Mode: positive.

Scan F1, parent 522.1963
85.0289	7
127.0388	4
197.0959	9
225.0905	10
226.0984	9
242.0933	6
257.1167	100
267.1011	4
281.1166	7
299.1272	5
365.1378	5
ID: Ion C25H32NO11+, likely [M+NH4]+ of C25H28O11; structure open. Confidence 1.00. Energy setting: 27.5.
Annotated peaks: 85.0289 C4H5O2+; 127.0388 C6H7O3+; 197.0959 C14H13O+; 225.0905 C15H13O2+; 257.1167 C16H17O3+; 267.1011 C17H15O3+; 281.1166 C18H17O3+; 299.1272 C18H19O4+; 365.1378 C22H21O5+ (C3H11NO6 lost)

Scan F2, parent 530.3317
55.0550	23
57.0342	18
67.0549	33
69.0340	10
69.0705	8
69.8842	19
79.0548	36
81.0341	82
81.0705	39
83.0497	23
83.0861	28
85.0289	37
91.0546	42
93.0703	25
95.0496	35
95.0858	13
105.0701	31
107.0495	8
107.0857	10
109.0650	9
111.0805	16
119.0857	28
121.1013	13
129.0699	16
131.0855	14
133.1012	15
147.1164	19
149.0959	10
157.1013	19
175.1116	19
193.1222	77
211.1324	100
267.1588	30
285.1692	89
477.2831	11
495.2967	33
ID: Ion C27H48NO9+, likely [M+NH4]+ of C27H44O9; structure open. Confidence 0.97. Energy setting: 27.5.
Annotated peaks: 55.0550 C4H7+; 57.0342 C3H5O+; 67.0549 C5H7+; 69.0340 C4H5O+; 69.0705 C5H9+; 79.0548 C6H7+; 81.0341 C5H5O+; 81.0705 C6H9+; 83.0497 C5H7O+; 83.0861 C6H11+; 85.0289 C4H5O2+; 91.0546 C7H7+; 93.0703 C7H9+; 95.0496 C6H7O+; 95.0858 C7H11+; 105.0701 C8H9+; 107.0495 C7H7O+; 107.0857 C8H11+; 109.0650 C7H9O+; 111.0805 C7H11O+; 119.0857 C9H11+; 121.1013 C9H13+; 129.0699 C10H9+; 131.0855 C10H11+; 133.1012 C10H13+; 147.1164 C11H15+; 149.0959 C10H13O+; 157.1013 C12H13+; 175.1116 C12H15O+; 193.1222 C12H17O2+; 211.1324 C12H19O3+; 267.1588 C15H23O4+; 285.1692 C15H25O5+; 477.2831 C27H41O7+ (2 H2O + NH3 lost); 495.2967 C27H43O8+ (H2O + NH3 lost)

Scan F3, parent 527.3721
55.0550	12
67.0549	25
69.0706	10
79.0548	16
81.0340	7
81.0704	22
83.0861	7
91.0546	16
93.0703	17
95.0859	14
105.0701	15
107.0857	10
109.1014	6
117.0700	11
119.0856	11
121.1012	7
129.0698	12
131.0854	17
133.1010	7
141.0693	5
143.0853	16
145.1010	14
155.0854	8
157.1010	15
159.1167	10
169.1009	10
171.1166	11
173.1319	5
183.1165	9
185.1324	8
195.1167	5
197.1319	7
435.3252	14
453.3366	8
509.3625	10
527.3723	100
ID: Composition C33H51O5+; not identified further. Confidence 0.97. Energy setting: 27.5.
Annotated peaks: 55.0550 C4H7+; 67.0549 C5H7+; 69.0706 C5H9+; 79.0548 C6H7+; 81.0340 C5H5O+; 81.0704 C6H9+; 83.0861 C6H11+; 91.0546 C7H7+; 93.0703 C7H9+; 95.0859 C7H11+; 105.0701 C8H9+; 107.0857 C8H11+; 109.1014 C8H13+; 117.0700 C9H9+; 119.0856 C9H11+; 121.1012 C9H13+; 129.0698 C10H9+; 131.0854 C10H11+; 133.1010 C10H13+; 141.0693 C11H9+; 143.0853 C11H11+; 145.1010 C11H13+; 155.0854 C12H11+; 157.1010 C12H13+; 159.1167 C12H15+; 169.1009 C13H13+; 171.1166 C13H15+; 173.1319 C13H17+; 183.1165 C14H15+; 185.1324 C14H17+; 195.1167 C15H15+; 197.1319 C15H17+; 435.3252 C30H43O2+ (C3H8O3 lost); 453.3366 C30H45O3+ (C3H6O2 lost); 509.3625 C33H49O4+ (H2O lost); 527.3723 C33H51O5+ (precursor)

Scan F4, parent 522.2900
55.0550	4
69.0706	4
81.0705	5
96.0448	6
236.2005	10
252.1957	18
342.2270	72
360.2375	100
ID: Ion C24H44NO11+, likely [M+H]+ of C24H43NO11; structure open. Confidence 0.91. Energy setting: 27.5.
Annotated peaks: 55.0550 C4H7+; 69.0706 C5H9+; 81.0705 C6H9+; 96.0448 C5H6NO+; 236.2005 C15H26NO+; 252.1957 C15H26NO2+; 342.2270 C18H32NO5+ (C6H12O6 lost); 360.2375 C18H34NO6+ (C6H10O5 lost)

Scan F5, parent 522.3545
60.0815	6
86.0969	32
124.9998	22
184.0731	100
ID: lysophosphatidylcholine; LPC 18:1; C26H52NO7P; [M+H]+. Energy setting: 27.5.
Annotated peaks: 60.0815 C3H10N+; 86.0969 C5H12N+; 124.9998 C2H6O4P+; 184.0731 C5H15NO4P+

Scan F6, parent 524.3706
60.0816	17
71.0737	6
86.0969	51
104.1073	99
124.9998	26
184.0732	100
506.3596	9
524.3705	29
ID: LPC 18:0, C26H54NO7P, [M+H]+; lysophosphatidylcholine by its class-specific fragments. Energy setting: 27.5.
Annotated peaks: 60.0816 C3H10N+; 86.0969 C5H12N+; 104.1073 C5H14NO+; 124.9998 C2H6O4P+; 184.0732 C5H15NO4P+; 506.3596 C26H53NO6P+ (H2O lost); 524.3705 C26H55NO7P+ (precursor)

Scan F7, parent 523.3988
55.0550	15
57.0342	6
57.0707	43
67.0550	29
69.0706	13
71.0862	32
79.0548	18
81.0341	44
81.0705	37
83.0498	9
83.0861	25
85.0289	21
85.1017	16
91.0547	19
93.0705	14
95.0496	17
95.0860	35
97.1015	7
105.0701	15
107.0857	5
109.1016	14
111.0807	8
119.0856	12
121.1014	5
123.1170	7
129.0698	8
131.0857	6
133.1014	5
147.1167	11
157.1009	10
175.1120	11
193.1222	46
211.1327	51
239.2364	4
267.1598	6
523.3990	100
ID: Ion formula probably C31H55O6+. Confidence 0.81. Energy setting: 27.5.
Annotated peaks: 55.0550 C4H7+; 57.0342 C3H5O+; 57.0707 C4H9+; 67.0550 C5H7+; 69.0706 C5H9+; 71.0862 C5H11+; 79.0548 C6H7+; 81.0341 C5H5O+; 81.0705 C6H9+; 83.0498 C5H7O+; 83.0861 C6H11+; 85.0289 C4H5O2+; 85.1017 C6H13+; 91.0547 C7H7+; 93.0705 C7H9+; 95.0496 C6H7O+; 95.0860 C7H11+; 97.1015 C7H13+; 105.0701 C8H9+; 107.0857 C8H11+; 109.1016 C8H13+; 111.0807 C7H11O+; 119.0856 C9H11+; 121.1014 C9H13+; 123.1170 C9H15+; 129.0698 C10H9+; 131.0857 C10H11+; 133.1014 C10H13+; 147.1167 C11H15+; 157.1009 C12H13+; 175.1120 C12H15O+; 193.1222 C12H17O2+; 211.1327 C12H19O3+; 239.2364 C16H31O+; 267.1598 C15H23O4+; 523.3990 C31H55O6+ (precursor)

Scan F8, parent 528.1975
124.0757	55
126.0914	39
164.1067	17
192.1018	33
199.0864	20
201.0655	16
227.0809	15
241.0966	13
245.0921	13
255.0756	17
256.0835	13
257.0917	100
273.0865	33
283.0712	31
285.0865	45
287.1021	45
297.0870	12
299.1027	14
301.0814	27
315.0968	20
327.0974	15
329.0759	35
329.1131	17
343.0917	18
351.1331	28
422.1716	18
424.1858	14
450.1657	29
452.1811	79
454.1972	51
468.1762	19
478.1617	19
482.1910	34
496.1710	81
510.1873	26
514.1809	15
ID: Ion C26H30N3O9+, likely [M+H]+ of C26H29N3O9; structure open. Confidence 0.92. Energy setting: 27.5.
Annotated peaks: 124.0757 C7H10NO+; 126.0914 C7H12NO+; 164.1067 C10H14NO+; 192.1018 C11H14NO2+; 199.0864 C12H11N2O+; 201.0655 C11H9N2O2+; 227.0809 C13H11N2O2+; 241.0966 C14H13N2O2+; 245.0921 C13H13N2O3+; 255.0756 C14H11N2O3+; 256.0835 C14H12N2O3+•; 257.0917 C14H13N2O3+; 273.0865 C14H13N2O4+; 283.0712 C15H11N2O4+; 285.0865 C15H13N2O4+; 287.1021 C15H15N2O4+; 297.0870 C16H13N2O4+; 299.1027 C16H15N2O4+; 301.0814 C15H13N2O5+; 315.0968 C16H15N2O5+; 327.0974 C17H15N2O5+; 329.0759 C16H13N2O6+ (C10H17NO3 lost); 329.1131 C17H17N2O5+ (C9H13NO4 lost); 343.0917 C17H15N2O6+ (C9H15NO3 lost); 351.1331 C20H19N2O4+ (C6H11NO5 lost); 422.1716 C23H24N3O5+ (C3H6O4 lost); 424.1858 C23H26N3O5+ (C3H4O4 lost); 450.1657 C24H24N3O6+ (C2H6O3 lost); 452.1811 C24H26N3O6+ (C2H4O3 lost); 454.1972 C24H28N3O6+ (C2H2O3 lost); 468.1762 C24H26N3O7+ (C2H4O2 lost); 478.1617 C25H24N3O7+ (CH6O2 lost); 482.1910 C25H28N3O7+ (CH2O2 lost); 496.1710 C25H26N3O8+ (CH4O lost); 510.1873 C26H28N3O8+ (H2O lost); 514.1809 C25H28N3O9+ (CH2 lost)

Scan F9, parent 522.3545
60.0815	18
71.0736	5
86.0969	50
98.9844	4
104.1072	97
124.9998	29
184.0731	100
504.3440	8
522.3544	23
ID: lysophosphatidylcholine; LPC 18:1; C26H52NO7P; [M+H]+. The chain is known only by its carbons and double bonds. Energy setting: 27.5.
Annotated peaks: 60.0815 C3H10N+; 86.0969 C5H12N+; 98.9844 H4O4P+; 104.1072 C5H14NO+; 124.9998 C2H6O4P+; 184.0731 C5H15NO4P+; 504.3440 C26H51NO6P+ (H2O lost); 522.3544 C26H53NO7P+ (precursor)

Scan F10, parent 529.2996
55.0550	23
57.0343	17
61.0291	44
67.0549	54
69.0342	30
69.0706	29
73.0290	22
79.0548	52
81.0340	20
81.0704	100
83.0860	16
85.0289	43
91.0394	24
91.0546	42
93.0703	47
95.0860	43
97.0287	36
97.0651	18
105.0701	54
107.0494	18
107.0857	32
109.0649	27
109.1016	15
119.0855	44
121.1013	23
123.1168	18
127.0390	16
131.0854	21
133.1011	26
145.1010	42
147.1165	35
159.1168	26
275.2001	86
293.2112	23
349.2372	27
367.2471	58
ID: Composition C27H45O10+; not identified further. Confidence 0.95. Energy setting: 27.5.
Ranked candidates for C27H44O10 [M+H]+: 0.11 CCC=CCC1C(=O)C=CC1CCCCCCCC(=O)OCC(O)COC1OC(CO)C(O)C(O)C1O; 0.89 none of these
Annotated peaks: 55.0550 C4H7+; 57.0343 C3H5O+; 61.0291 C2H5O2+; 67.0549 C5H7+; 69.0342 C4H5O+; 69.0706 C5H9+; 73.0290 C3H5O2+; 79.0548 C6H7+; 81.0340 C5H5O+; 81.0704 C6H9+; 83.0860 C6H11+; 85.0289 C4H5O2+; 91.0394 C3H7O3+; 91.0546 C7H7+; 93.0703 C7H9+; 95.0860 C7H11+; 97.0287 C5H5O2+; 97.0651 C6H9O+; 105.0701 C8H9+; 107.0494 C7H7O+; 107.0857 C8H11+; 109.0649 C7H9O+; 109.1016 C8H13+; 119.0855 C9H11+; 121.1013 C9H13+; 123.1168 C9H15+; 127.0390 C6H7O3+; 131.0854 C10H11+; 133.1011 C10H13+; 145.1010 C11H13+; 147.1165 C11H15+; 159.1168 C12H15+; 275.2001 C18H27O2+; 293.2112 C18H29O3+; 349.2372 C21H33O4+ (C6H12O6 lost); 367.2471 C21H35O5+ (C6H10O5 lost)

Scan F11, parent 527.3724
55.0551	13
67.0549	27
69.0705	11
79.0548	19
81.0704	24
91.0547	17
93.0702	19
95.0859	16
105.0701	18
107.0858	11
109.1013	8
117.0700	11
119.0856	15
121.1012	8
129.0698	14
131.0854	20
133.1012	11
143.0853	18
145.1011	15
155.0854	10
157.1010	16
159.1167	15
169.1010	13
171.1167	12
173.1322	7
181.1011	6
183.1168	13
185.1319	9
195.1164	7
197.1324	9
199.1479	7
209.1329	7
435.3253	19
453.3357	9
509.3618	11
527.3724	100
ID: Composition C33H51O5+; not identified further. Confidence 0.97. Energy setting: 27.5.
Annotated peaks: 55.0551 C4H7+; 67.0549 C5H7+; 69.0705 C5H9+; 79.0548 C6H7+; 81.0704 C6H9+; 91.0547 C7H7+; 93.0702 C7H9+; 95.0859 C7H11+; 105.0701 C8H9+; 107.0858 C8H11+; 109.1013 C8H13+; 117.0700 C9H9+; 119.0856 C9H11+; 121.1012 C9H13+; 129.0698 C10H9+; 131.0854 C10H11+; 133.1012 C10H13+; 143.0853 C11H11+; 145.1011 C11H13+; 155.0854 C12H11+; 157.1010 C12H13+; 159.1167 C12H15+; 169.1010 C13H13+; 171.1167 C13H15+; 173.1322 C13H17+; 181.1011 C14H13+; 183.1168 C14H15+; 185.1319 C14H17+; 195.1164 C15H15+; 197.1324 C15H17+; 199.1479 C15H19+; 209.1329 C16H17+; 435.3253 C30H43O2+ (C3H8O3 lost); 453.3357 C30H45O3+ (C3H6O2 lost); 509.3618 C33H49O4+ (H2O lost); 527.3724 C33H51O5+ (precursor)

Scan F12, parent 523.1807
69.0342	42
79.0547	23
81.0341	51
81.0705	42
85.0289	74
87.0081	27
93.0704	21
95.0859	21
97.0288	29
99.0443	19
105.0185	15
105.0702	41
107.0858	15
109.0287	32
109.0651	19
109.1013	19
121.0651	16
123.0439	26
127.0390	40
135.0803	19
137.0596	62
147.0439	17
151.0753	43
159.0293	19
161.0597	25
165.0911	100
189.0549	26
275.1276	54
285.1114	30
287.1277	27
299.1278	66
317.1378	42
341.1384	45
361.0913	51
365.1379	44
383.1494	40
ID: Ion C25H31O12+, likely [M+H]+ of C25H30O12; structure open. Confidence 0.99. Energy setting: 27.5.
Annotated peaks: 69.0342 C4H5O+; 79.0547 C6H7+; 81.0341 C5H5O+; 81.0705 C6H9+; 85.0289 C4H5O2+; 87.0081 C3H3O3+; 93.0704 C7H9+; 95.0859 C7H11+; 97.0288 C5H5O2+; 99.0443 C5H7O2+; 105.0185 C3H5O4+; 105.0702 C8H9+; 107.0858 C8H11+; 109.0287 C6H5O2+; 109.0651 C7H9O+; 109.1013 C8H13+; 121.0651 C8H9O+; 123.0439 C7H7O2+; 127.0390 C6H7O3+; 135.0803 C9H11O+; 137.0596 C8H9O2+; 147.0439 C9H7O2+; 151.0753 C9H11O2+; 159.0293 C6H7O5+; 161.0597 C10H9O2+; 165.0911 C10H13O2+; 189.0549 C11H9O3+; 275.1276 C16H19O4+; 285.1114 C17H17O4+; 287.1277 C17H19O4+; 299.1278 C18H19O4+; 317.1378 C18H21O5+; 341.1384 C20H21O5+ (C5H10O7 lost); 361.0913 C18H17O8+ (C7H14O4 lost); 365.1379 C22H21O5+ (C3H10O7 lost); 383.1494 C22H23O6+ (C3H8O6 lost)

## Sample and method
Source given for the study: Dioscorea bulbifera
MS platform: Q Exactive
Data set: Reference metabolome of Dioscorea bulbifera, several tissues, redundant spectra removed
